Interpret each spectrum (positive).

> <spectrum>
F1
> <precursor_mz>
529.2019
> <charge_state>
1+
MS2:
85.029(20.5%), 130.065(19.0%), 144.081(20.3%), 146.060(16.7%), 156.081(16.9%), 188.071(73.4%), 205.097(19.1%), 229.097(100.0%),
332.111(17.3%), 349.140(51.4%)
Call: Ion C23H33N2O12+, likely [M+H]+ of C23H32N2O12; structure open. Confidence 0.97. Retention 57 s.
Fragment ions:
349.140 = C17H21N2O6+
332.111 = C17H18NO6+
229.097 = C13H13N2O2+
205.097 = C11H13N2O2+
188.071 = C11H10NO2+
156.081 = C11H10N+
146.060 = C9H8NO+
144.081 = C10H10N+
130.065 = C9H8N+
85.029 = C4H5O2+

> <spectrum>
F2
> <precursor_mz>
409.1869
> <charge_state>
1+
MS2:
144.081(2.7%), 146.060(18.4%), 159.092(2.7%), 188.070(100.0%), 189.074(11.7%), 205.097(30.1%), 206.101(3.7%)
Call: Composition C22H25N4O4+; not identified further. Likely class: Indoles and derivatives. Confidence 0.99. Retention 57 s.
Candidates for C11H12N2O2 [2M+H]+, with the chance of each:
30% Tryptophan, NC(Cc1c[nH]c2ccccc12)C(=O)O
70% not listed
Fragment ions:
205.097 = C11H13N2O2+
188.070 = C11H10NO2+
146.060 = C9H8NO+

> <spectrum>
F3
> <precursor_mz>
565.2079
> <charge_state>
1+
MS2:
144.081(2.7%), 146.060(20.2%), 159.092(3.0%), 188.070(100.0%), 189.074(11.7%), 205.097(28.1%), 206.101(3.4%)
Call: Unassigned. Retention 57 s.

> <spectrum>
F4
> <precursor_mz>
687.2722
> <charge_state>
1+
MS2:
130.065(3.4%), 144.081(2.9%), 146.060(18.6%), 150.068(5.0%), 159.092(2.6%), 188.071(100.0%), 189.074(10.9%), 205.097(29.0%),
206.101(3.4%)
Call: Unassigned. Retention 60 s.

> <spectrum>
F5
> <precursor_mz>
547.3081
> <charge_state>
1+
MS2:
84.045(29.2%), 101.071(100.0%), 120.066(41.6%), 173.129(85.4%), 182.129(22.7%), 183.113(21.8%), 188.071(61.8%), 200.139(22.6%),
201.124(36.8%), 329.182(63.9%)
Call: Ion C23H43N6O9+, likely [M+H]+ of C23H42N6O9; structure open. Confidence 0.93. Retention 64 s.
Candidates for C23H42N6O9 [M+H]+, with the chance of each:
18% CC(C)C(NC(=O)C(CCC(N)=O)NC(=O)C(NC(=O)C(N)C(C)O)C(C)C)C(=O)NC(C(=O)O)C(C)O (in silico)
82% not listed
Fragment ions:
201.124 = C9H17N2O3+
200.139 = C9H18N3O2+
188.071 = C11H10NO2+
183.113 = C9H15N2O2+
182.129 = C9H16N3O+
173.129 = C8H17N2O2+
120.066 = C4H10NO3+
101.071 = C4H9N2O+
84.045 = C4H6NO+

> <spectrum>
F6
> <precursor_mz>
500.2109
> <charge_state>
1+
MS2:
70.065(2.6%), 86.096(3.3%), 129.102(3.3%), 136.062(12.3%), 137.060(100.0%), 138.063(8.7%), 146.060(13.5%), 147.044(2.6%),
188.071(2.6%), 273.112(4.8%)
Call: Ion C23H34NO11+, likely [M+NH4]+ of C23H30O11; structure open. Confidence 0.95. Retention 65 s.
Candidates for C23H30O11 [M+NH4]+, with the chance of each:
12% Hovetrichoside A, COc1cc(C(CO)C(OC2OC(CO)C(O)C(O)C2O)c2ccc(O)c(OC)c2)ccc1O
11% COc1cc(C(CO)C(O)c2ccc(OC3OC(CO)C(O)C(O)C3O)c(OC)c2)ccc1O
77% not listed
Fragment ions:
273.112 = C16H17O4+
137.060 = C8H9O2+

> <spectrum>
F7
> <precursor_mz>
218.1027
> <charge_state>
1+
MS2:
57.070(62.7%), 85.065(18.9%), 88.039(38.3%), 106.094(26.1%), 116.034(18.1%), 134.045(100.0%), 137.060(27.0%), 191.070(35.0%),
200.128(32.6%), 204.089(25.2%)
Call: Ion C9H16NO5+, likely [M+H]+ of C9H15NO5; structure open. Likely class: Carboxylic acids and derivatives. Confidence 0.98. Retention 67 s.
Candidates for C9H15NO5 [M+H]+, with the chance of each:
16% 2-(pentanoylamino)butanedioic acid, CCCCC(=O)NC(CC(=O)O)C(=O)O (in silico)
9% 2-(3-methylbutanoylamino)butanedioic acid, CC(C)CC(=O)NC(CC(=O)O)C(=O)O
75% not listed
Fragment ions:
137.060 = C8H9O2+ (loss of CH7NO3)
134.045 = C4H8NO4+ (loss of C5H8O)
116.034 = C4H6NO3+
88.039 = C3H6NO2+
85.065 = C5H9O+
57.070 = C4H9+

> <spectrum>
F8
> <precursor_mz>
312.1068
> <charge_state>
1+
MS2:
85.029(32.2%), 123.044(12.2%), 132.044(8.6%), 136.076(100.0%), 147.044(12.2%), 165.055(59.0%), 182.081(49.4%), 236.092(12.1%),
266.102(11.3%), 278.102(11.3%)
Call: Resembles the [M+H]+ spectrum of Glutamyltyrosine (NC(CCC(O)=NC(Cc1ccc(O)cc1)C(=O)O)C(=O)O, m/z 311.1238); the precursor differs by +O -HN. Ion C14H18NO7+, neutral C14H17NO7. The link is tentative. Retention 67 s.
Fragment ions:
182.081 = C9H12NO3+
165.055 = C9H9O3+
147.044 = C9H7O2+
136.076 = C8H10NO+
123.044 = C7H7O2+
85.029 = C4H5O2+

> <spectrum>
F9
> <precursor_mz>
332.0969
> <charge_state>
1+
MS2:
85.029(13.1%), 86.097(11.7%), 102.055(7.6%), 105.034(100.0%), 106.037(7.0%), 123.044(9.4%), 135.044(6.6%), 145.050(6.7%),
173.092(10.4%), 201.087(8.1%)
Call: Ion C13H18NO9+, likely [M+NH4]+ of C13H14O9; structure open. Confidence 0.95. Retention 67 s.
Candidates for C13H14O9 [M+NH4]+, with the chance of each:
40% 2-benzoyloxy-3,4,5-trihydroxyhexanedioic acid, O=C(OC(C(=O)O)C(O)C(O)C(O)C(=O)O)c1ccccc1
60% not listed
Fragment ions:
145.050 = C6H9O4+
135.044 = C8H7O2+
123.044 = C7H7O2+
105.034 = C7H5O+
85.029 = C4H5O2+

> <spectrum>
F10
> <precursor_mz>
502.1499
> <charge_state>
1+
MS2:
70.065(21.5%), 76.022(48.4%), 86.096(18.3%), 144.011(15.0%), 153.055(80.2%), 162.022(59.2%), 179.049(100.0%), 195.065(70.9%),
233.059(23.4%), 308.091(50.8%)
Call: Ion C20H28N3O10S+, likely [M+H]+ of C20H27N3O10S; structure open. Confidence 0.98. Retention 69 s.
Fragment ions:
195.065 = C10H11O4+
162.022 = C5H8NO3S+
153.055 = C8H9O3+
144.011 = C5H6NO2S+
86.096 = C5H12N+
76.022 = C2H6NS+
70.065 = C4H8N+

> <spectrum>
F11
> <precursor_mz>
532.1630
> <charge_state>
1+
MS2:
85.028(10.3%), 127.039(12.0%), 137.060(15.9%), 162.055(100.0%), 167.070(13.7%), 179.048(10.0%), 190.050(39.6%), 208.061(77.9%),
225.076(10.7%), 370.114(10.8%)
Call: Ion C22H30NO14+, likely [M+H]+ of C22H29NO14; structure open. Confidence 0.93. Retention 69 s.
Fragment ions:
370.114 = C16H20NO9+
225.076 = C11H13O5+
208.061 = C10H10NO4+
190.050 = C10H8NO3+
179.048 = C13H7O+
167.070 = C9H11O3+
162.055 = C9H8NO2+
137.060 = C8H9O2+
127.039 = C6H7O3+
85.028 = C4H5O2+

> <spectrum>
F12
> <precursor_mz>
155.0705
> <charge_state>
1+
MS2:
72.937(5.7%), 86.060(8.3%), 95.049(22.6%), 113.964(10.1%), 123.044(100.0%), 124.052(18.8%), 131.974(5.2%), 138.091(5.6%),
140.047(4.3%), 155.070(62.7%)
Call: Composition C8H11O3+; not identified further. Confidence 1.00. Retention 71 s.
Fragment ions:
155.070 = C8H11O3+ (precursor)
124.052 = C7H8O2+•
123.044 = C7H7O2+ (loss of CH4O)
95.049 = C6H7O+ (loss of C2H4O2)

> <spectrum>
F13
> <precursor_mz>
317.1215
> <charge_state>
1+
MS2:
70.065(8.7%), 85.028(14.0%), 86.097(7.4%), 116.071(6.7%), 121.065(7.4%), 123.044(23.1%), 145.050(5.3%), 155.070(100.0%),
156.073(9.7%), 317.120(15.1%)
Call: Ion C14H21O8+, likely [M+H]+ of C14H20O8; structure open. Confidence 0.76. Retention 74 s.
Fragment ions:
317.120 = C14H21O8+ (precursor)
155.070 = C8H11O3+
145.050 = C6H9O4+
123.044 = C7H7O2+
121.065 = C8H9O+
85.028 = C4H5O2+

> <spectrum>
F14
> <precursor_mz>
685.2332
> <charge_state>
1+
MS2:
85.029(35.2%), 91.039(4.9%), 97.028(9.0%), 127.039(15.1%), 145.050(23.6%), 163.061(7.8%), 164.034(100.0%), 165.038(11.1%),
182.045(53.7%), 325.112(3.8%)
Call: Not annotated. Retention 74 s.

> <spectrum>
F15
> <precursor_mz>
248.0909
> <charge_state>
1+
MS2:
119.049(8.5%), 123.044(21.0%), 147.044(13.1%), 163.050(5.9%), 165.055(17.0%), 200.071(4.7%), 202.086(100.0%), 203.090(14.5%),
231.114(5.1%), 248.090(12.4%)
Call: Ion C13H14NO4+, likely [M+H]+ of C13H13NO4; structure open. Confidence 0.84. Retention 75 s.
Candidates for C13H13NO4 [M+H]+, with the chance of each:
40% 2-(but-2-ynoylamino)-3-(4-hydroxyphenyl)propanoic acid, CC#CC(=O)NC(Cc1ccc(O)cc1)C(=O)O
60% not listed
Fragment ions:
248.090 = C13H14NO4+ (precursor)
202.086 = C12H12NO2+ (loss of CH2O2)
200.071 = C12H10NO2+ (loss of CH4O2)
165.055 = C9H9O3+ (loss of C4H5NO)
147.044 = C9H7O2+
123.044 = C7H7O2+
119.049 = C8H7O+

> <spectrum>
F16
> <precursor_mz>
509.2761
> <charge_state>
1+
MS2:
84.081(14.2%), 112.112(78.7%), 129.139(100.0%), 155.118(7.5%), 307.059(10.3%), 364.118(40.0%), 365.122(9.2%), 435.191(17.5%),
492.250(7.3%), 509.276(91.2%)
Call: Ion C28H37N4O5+, likely [M+H]+ of C28H36N4O5; structure open. Confidence 0.97. Retention 75 s.
Fragment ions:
509.276 = C28H37N4O5+ (precursor)
492.250 = C28H34N3O5+ (loss of NH3)
435.191 = C25H27N2O5+ (loss of C3H10N2)
364.118 = C21H18NO5+
307.059 = C18H11O5+
155.118 = C8H15N2O+
129.139 = C7H17N2+
112.112 = C7H14N+
84.081 = C5H10N+

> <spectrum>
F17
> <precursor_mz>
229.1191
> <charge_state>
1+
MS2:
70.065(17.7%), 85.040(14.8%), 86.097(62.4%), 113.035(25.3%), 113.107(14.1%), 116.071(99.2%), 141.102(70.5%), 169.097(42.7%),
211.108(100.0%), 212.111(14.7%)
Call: Composition C10H17N2O4+; not identified further. Confidence 0.91. Retention 76 s.
Fragment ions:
211.108 = C10H15N2O3+ (loss of H2O)
169.097 = C8H13N2O2+ (loss of C2H4O2)
141.102 = C7H13N2O+ (loss of C3H4O3)
116.071 = C5H10NO2+
113.107 = C6H13N2+
113.035 = C4H5N2O2+
86.097 = C5H12N+
85.040 = C3H5N2O+
70.065 = C4H8N+

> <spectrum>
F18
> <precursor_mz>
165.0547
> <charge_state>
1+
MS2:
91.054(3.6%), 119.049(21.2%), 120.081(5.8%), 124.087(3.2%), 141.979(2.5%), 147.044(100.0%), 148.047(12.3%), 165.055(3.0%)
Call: Composition C9H9O3+; not identified further. Confidence 1.00. Retention 76 s.
Fragment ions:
165.055 = C9H9O3+ (precursor)
147.044 = C9H7O2+ (loss of H2O)
119.049 = C8H7O+ (loss of CH2O2)

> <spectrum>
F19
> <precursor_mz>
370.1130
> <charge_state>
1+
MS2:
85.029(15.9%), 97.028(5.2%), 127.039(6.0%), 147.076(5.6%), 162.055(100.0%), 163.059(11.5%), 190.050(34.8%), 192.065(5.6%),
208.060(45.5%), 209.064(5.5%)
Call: Ion C16H20NO9+, likely [M+H]+ of C16H19NO9; structure open. Confidence 0.98. Retention 77 s.
Candidates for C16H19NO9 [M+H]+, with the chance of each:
15% 7-hydroxy-2-oxindole-3-acetic acid beta-glucoside, O=C(O)CC1C(=O)Nc2c(OC3OC(CO)C(O)C(O)C3O)cccc21
85% not listed
Fragment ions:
208.060 = C10H10NO4+
192.065 = C10H10NO3+
190.050 = C10H8NO3+
162.055 = C9H8NO2+
127.039 = C6H7O3+
97.028 = C5H5O2+
85.029 = C4H5O2+

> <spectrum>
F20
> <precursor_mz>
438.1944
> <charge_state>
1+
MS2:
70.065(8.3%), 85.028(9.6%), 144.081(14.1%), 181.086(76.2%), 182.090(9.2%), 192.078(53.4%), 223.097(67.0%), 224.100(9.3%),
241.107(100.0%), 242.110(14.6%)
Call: Ion C18H32NO11+, likely [M+NH4]+ of C18H28O11; structure open. Confidence 0.97. Retention 77 s.
Fragment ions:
241.107 = C12H17O5+
223.097 = C12H15O4+
192.078 = C11H12O3+•
181.086 = C10H13O3+
85.028 = C4H5O2+

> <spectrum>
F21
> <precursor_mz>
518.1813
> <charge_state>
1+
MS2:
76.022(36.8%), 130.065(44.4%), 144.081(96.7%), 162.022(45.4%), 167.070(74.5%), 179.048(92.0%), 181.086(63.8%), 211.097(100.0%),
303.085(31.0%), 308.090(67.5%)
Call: Ion C21H32N3O10S+, likely [M+H]+ of C21H31N3O10S; structure open. Likely class: Carboxylic acids and derivatives. Confidence 0.95. Retention 78 s.
Candidates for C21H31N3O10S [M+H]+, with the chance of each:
16% COc1cc(C(CCO)SCC(NC(=O)CCC(N)C(=O)O)C(=O)NCC(=O)O)cc(OC)c1O (in silico)
3% COc1cc(C(SCC(NC(=O)CCC(N)C(=O)O)C(=O)NCC(=O)O)C(C)O)cc(OC)c1O (in silico)
81% not listed
Fragment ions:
211.097 = C11H15O4+
181.086 = C10H13O3+
167.070 = C9H11O3+
162.022 = C5H8NO3S+
144.081 = C10H10N+
130.065 = C9H8N+
76.022 = C2H6NS+

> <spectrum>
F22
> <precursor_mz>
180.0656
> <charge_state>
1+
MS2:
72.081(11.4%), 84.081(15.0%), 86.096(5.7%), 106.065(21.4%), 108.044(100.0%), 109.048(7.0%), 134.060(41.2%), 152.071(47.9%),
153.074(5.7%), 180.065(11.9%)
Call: Composition C9H10NO3+; not identified further. Confidence 1.00. Retention 79 s.
Fragment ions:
180.065 = C9H10NO3+ (precursor)
152.071 = C8H10NO2+ (loss of CO)
134.060 = C8H8NO+ (loss of CH2O2)
108.044 = C6H6NO+ (loss of C3H4O2)
106.065 = C7H8N+ (loss of C2H2O3)

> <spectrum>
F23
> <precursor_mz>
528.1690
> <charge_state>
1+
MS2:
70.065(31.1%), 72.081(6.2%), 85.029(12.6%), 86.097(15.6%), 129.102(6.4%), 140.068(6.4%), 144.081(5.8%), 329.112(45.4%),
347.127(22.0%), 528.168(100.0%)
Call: Ion C21H31NNaO13+, likely [M+Na]+ of C21H31NO13; structure open. Another ion of the same compound would help confirm this. Confidence 0.92. Retention 81 s.
Fragment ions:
528.168 = C21H31NNaO13+ (precursor)
329.112 = C14H19NO8+•
144.081 = C10H10N+
140.068 = C5H11NNaO2+
86.097 = C5H12N+
85.029 = C4H5O2+
72.081 = C4H10N+
70.065 = C4H8N+

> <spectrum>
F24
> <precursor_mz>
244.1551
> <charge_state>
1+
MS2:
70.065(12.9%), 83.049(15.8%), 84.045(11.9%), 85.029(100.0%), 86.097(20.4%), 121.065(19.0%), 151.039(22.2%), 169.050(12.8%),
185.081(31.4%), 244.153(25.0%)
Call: Level 3: CAR 5:1 | C12H21NO4 | [M+H]+. The chain is known only by its carbons and double bonds. Retention 81 s.
Fragment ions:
244.153 = C12H22NO4+ (precursor)
185.081 = C9H13O4+ (loss of C3H9N)
121.065 = C8H9O+
86.097 = C5H12N+
85.029 = C4H5O2+
84.045 = C4H6NO+
83.049 = C5H7O+
70.065 = C4H8N+

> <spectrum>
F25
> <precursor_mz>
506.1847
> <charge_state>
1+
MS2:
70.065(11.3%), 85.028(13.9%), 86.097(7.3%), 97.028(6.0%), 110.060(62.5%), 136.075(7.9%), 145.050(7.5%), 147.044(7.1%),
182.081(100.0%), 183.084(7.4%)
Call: Composition C21H32NO13+; not identified further. Confidence 0.99. Retention 82 s.
Fragment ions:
182.081 = C9H12NO3+
147.044 = C9H7O2+
145.050 = C6H9O4+
136.075 = C8H10NO+
110.060 = C6H8NO+
97.028 = C5H5O2+
86.097 = C5H12N+
85.028 = C4H5O2+
70.065 = C4H8N+

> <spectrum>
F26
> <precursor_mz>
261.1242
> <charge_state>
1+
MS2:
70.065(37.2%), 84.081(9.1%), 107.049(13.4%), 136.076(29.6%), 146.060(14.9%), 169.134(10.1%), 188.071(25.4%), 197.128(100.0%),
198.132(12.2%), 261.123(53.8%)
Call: Level 3: C14H16N2O3 | [M+H]+ | cyclo(tyrosyl-prolyl) or isomer | C1CCN2C(=O)C(Cc3ccc(O)cc3)N=C(O)C12. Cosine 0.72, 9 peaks. Retention 83 s.
Fragment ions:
261.123 = C14H17N2O3+ (precursor)
136.076 = C8H10NO+
107.049 = C7H7O+
70.065 = C4H8N+

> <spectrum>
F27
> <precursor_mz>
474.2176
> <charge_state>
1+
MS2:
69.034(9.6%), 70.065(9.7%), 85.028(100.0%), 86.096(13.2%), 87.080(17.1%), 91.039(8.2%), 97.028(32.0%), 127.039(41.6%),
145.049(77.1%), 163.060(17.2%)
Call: Ion C18H36NO13+, likely [M+NH4]+ of C18H32O13; structure open. Likely class: Fatty Acyls. Confidence 0.98. Retention 83 s.
Fragment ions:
163.060 = C6H11O5+
145.049 = C6H9O4+
127.039 = C6H7O3+
97.028 = C5H5O2+
91.039 = C3H7O3+
87.080 = C5H11O+
85.028 = C4H5O2+
69.034 = C4H5O+

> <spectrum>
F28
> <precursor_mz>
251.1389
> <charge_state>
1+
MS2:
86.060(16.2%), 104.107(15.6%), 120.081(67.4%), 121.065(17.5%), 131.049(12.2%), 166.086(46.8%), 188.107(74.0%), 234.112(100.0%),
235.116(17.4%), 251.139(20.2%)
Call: Ion C13H19N2O3+, likely [M+H]+ of C13H18N2O3; structure open. Likely class: Carboxylic acids and derivatives. Confidence 0.93. Retention 84 s.
Candidates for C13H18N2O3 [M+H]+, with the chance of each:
21% 2-(4-aminobutanoylamino)-3-phenylpropanoic acid, NCCCC(=O)NC(Cc1ccccc1)C(=O)O (in silico)
79% not listed
Fragment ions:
251.139 = C13H19N2O3+ (precursor)
234.112 = C13H16NO3+ (loss of NH3)
188.107 = C12H14NO+ (loss of CH5NO2)
166.086 = C9H12NO2+ (loss of C4H7NO)
131.049 = C9H7O+
121.065 = C8H9O+
120.081 = C8H10N+
104.107 = C5H14NO+
86.060 = C4H8NO+

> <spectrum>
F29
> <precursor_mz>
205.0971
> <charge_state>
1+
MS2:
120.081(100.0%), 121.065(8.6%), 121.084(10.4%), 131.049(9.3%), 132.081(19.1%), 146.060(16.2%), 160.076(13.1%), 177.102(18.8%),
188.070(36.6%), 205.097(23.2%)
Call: Composition C11H13N2O2+; not identified further. Confidence 1.00. Retention 84 s.
Candidates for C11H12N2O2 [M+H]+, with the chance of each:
25% O=C1CNC(=O)C(Cc2ccccc2)N1
75% not listed
Fragment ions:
205.097 = C11H13N2O2+ (precursor)
188.070 = C11H10NO2+ (loss of NH3)
177.102 = C10H13N2O+ (loss of CO)
160.076 = C10H10NO+ (loss of CH3NO)
146.060 = C9H8NO+ (loss of C2H5NO)
132.081 = C9H10N+ (loss of C2H3NO2)
131.049 = C9H7O+ (loss of C2H6N2O)
121.065 = C8H9O+ (loss of C3H4N2O)
120.081 = C8H10N+ (loss of C3H3NO2)

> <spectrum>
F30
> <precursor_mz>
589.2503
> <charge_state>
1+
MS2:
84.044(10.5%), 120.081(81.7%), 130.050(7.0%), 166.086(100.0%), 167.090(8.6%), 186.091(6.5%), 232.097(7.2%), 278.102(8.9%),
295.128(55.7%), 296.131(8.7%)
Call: Composition C28H37N4O10+; not identified further. Likely class: Carboxylic acids and derivatives. Confidence 1.00. Retention 86 s.
Fragment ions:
295.128 = C14H19N2O5+
278.102 = C14H16NO5+
232.097 = C13H14NO3+
186.091 = C12H12NO+
166.086 = C9H12NO2+
130.050 = C5H8NO3+
120.081 = C8H10N+
84.044 = C4H6NO+

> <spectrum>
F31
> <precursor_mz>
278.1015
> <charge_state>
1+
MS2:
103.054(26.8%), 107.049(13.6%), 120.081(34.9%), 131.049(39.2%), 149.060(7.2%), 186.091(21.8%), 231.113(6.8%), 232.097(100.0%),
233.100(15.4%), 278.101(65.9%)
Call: Composition C14H16NO5+; not identified further. Likely class: Carboxylic acids and derivatives. Confidence 1.00. Retention 86 s.
Fragment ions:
278.101 = C14H16NO5+ (precursor)
232.097 = C13H14NO3+ (loss of CH2O2)
186.091 = C12H12NO+ (loss of C2H4O4)
149.060 = C9H9O2+
131.049 = C9H7O+
120.081 = C8H10N+
107.049 = C7H7O+
103.054 = C8H7+

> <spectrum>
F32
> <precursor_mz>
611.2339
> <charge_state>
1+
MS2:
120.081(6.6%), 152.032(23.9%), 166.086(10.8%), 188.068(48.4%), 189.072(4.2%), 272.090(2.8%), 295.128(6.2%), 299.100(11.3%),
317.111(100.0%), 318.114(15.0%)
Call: Composition C28H36N4NaO10+; not identified further. Likely class: Carboxylic acids and derivatives. Confidence 0.98. Retention 87 s.
Fragment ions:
188.068 = C9H11NNaO2+
166.086 = C9H12NO2+
152.032 = C5H7NNaO3+
120.081 = C8H10N+

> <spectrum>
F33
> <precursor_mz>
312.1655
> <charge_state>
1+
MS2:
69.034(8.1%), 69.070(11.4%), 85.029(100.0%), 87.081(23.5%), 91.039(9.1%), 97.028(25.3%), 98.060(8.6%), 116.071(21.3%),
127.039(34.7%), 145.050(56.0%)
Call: Composition C12H26NO8+; not identified further. Confidence 1.00. Retention 90 s.
Fragment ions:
145.050 = C6H9O4+
127.039 = C6H7O3+
97.028 = C5H5O2+
91.039 = C3H7O3+
87.081 = C5H11O+
85.029 = C4H5O2+
69.070 = C5H9+
69.034 = C4H5O+

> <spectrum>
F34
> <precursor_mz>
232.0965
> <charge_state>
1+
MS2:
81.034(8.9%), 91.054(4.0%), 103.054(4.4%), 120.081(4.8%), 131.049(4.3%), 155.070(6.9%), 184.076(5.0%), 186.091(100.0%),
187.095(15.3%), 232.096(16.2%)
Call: Composition C13H14NO3+; not identified further. Confidence 0.99. Retention 91 s.
Fragment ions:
232.096 = C13H14NO3+ (precursor)
186.091 = C12H12NO+ (loss of CH2O2)
184.076 = C12H10NO+ (loss of CH4O2)
155.070 = C8H11O3+ (loss of C5H3N)
131.049 = C9H7O+
120.081 = C8H10N+
103.054 = C8H7+
91.054 = C7H7+
81.034 = C5H5O+

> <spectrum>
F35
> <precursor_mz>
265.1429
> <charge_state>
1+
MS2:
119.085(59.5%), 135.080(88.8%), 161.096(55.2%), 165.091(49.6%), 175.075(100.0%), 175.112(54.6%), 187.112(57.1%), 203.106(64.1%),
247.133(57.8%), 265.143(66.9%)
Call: Level 4: C15H21O4+. Retention 92 s.
Fragment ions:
265.143 = C15H21O4+ (precursor)
247.133 = C15H19O3+ (loss of H2O)
203.106 = C13H15O2+ (loss of C2H6O2)
187.112 = C13H15O+ (loss of C2H6O3)
175.112 = C12H15O+ (loss of C3H6O3)
175.075 = C11H11O2+ (loss of C4H10O2)
165.091 = C10H13O2+
161.096 = C11H13O+
135.080 = C9H11O+
119.085 = C9H11+

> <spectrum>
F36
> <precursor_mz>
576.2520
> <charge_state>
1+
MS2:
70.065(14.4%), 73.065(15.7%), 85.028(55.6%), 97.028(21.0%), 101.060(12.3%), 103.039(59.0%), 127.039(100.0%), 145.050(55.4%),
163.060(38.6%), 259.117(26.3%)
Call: Ion C22H42NO16+, likely [M+NH4]+ of C22H38O16; structure open. Confidence 0.98. Retention 94 s.
Fragment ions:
259.117 = C12H19O6+
163.060 = C6H11O5+
145.050 = C6H9O4+
127.039 = C6H7O3+
103.039 = C4H7O3+
101.060 = C5H9O2+
97.028 = C5H5O2+
85.028 = C4H5O2+
73.065 = C4H9O+

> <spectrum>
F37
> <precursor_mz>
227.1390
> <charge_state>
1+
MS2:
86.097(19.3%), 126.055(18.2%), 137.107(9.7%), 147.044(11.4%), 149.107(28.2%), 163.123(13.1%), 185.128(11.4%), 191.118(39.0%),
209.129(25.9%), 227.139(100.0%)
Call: Ion C11H19N2O3+, likely [M+H]+ of C11H18N2O3; structure open. Confidence 0.91. Retention 94 s.
Candidates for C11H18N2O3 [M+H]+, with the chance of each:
13% Cc1nc(C)c(CC(O)C(O)CO)nc1C (in silico)
87% not listed
Fragment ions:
227.139 = C11H19N2O3+ (precursor)
209.129 = C11H17N2O2+ (loss of H2O)
191.118 = C11H15N2O+ (loss of 2 H2O)
185.128 = C9H17N2O2+ (loss of C2H2O)
163.123 = C10H15N2+ (loss of CH2O2 + H2O)
149.107 = C9H13N2+ (loss of C2H6O3)
137.107 = C8H13N2+ (loss of C3H6O3)
126.055 = C6H8NO2+
86.097 = C5H12N+

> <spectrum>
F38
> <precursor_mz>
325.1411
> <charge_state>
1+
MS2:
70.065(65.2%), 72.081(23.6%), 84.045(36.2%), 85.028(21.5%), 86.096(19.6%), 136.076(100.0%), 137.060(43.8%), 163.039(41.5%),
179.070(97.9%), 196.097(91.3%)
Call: Ion C15H21N2O6+, likely [M+H]+ of C15H20N2O6; structure open. Confidence 0.94. Retention 94 s.
Candidates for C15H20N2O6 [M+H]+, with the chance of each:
20% COC(=O)C(Cc1ccc(O)cc1)NC(=O)CCC(N)C(=O)O (in silico)
80% not listed
Fragment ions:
196.097 = C10H14NO3+
179.070 = C10H11O3+
163.039 = C9H7O3+
137.060 = C8H9O2+
136.076 = C8H10NO+
86.096 = C5H12N+
85.028 = C4H5O2+
84.045 = C4H6NO+
72.081 = C4H10N+
70.065 = C4H8N+

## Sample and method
Sample origin: Mus musculus
Acquired on: Q Exactive
Study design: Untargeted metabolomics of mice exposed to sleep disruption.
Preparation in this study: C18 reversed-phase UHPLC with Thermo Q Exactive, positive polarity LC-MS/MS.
Treatment: sleep disruption (group not specified)
Strain: C57BL/6N
Method: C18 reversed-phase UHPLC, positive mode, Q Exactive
Project: ONR MouseStudy
Repository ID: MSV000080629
